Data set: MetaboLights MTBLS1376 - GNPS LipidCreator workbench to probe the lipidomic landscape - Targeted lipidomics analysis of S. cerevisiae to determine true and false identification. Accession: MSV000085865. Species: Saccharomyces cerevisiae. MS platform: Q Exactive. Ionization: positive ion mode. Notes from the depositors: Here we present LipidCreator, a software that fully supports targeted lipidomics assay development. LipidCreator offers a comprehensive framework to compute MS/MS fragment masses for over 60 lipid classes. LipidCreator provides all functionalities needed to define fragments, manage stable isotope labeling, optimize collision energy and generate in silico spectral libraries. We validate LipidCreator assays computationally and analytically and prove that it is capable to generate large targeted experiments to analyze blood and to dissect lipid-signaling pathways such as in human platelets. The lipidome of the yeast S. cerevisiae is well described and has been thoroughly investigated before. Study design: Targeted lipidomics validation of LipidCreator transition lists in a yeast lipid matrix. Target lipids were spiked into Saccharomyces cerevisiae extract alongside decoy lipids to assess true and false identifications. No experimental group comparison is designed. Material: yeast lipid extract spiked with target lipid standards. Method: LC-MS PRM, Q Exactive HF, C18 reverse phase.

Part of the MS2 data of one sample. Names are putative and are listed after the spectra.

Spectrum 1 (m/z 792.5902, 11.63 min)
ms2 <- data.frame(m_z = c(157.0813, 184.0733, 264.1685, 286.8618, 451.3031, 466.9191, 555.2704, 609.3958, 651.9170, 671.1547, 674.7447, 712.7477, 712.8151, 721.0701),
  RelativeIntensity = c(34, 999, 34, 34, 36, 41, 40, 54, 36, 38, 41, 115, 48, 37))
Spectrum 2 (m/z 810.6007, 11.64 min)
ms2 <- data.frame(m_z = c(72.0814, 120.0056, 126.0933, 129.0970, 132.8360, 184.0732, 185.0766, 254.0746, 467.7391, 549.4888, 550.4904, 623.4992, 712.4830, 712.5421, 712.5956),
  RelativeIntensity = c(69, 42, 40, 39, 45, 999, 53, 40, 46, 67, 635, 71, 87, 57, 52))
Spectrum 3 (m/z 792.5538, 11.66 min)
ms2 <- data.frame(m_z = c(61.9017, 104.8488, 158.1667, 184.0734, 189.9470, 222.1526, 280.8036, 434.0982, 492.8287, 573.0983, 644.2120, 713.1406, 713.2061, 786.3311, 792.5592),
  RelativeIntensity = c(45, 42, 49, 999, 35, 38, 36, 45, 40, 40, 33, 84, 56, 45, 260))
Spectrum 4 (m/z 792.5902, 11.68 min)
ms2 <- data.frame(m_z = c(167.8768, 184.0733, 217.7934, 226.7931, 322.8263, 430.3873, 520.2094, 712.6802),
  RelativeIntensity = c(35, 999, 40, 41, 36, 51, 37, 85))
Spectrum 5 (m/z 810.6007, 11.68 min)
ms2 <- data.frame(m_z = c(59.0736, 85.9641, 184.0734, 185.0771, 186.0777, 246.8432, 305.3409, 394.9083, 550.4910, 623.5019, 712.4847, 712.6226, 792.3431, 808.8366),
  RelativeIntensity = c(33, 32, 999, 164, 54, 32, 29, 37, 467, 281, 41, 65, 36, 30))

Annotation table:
1 (792.5902): Lipid: PC O-38:6 (C46H82NO7P, [M+H]+).
Annotated peaks: 184.0733 C5H15NO4P+
2 (810.6007): Fragments are those of a phosphatidylcholine. Mass fits PC 38:4, C46H84NO8P, as [M+H]+.
Annotated peaks: 72.0814 C4H10N+; 184.0732 C5H15NO4P+; 549.4888 C35H65O4+; 712.5421 C44H75NO4P+
3 (792.5538): Composition C45H79NO8P+; not identified further. Class: Glycerophospholipids.
Annotated peaks: 184.0734 C5H15NO4P+; 792.5592 C45H79NO8P+ precursor
4 (792.5902): ether phosphatidylcholine; PC O-38:6; C46H82NO7P; [M+H]+.
Annotated peaks: 184.0733 C5H15NO4P+
5 (810.6007): Level 3: PC 38:4 | C46H84NO8P | [M+H]+.
Annotated peaks: 184.0734 C5H15NO4P+; 623.5019 C34H72O7P+
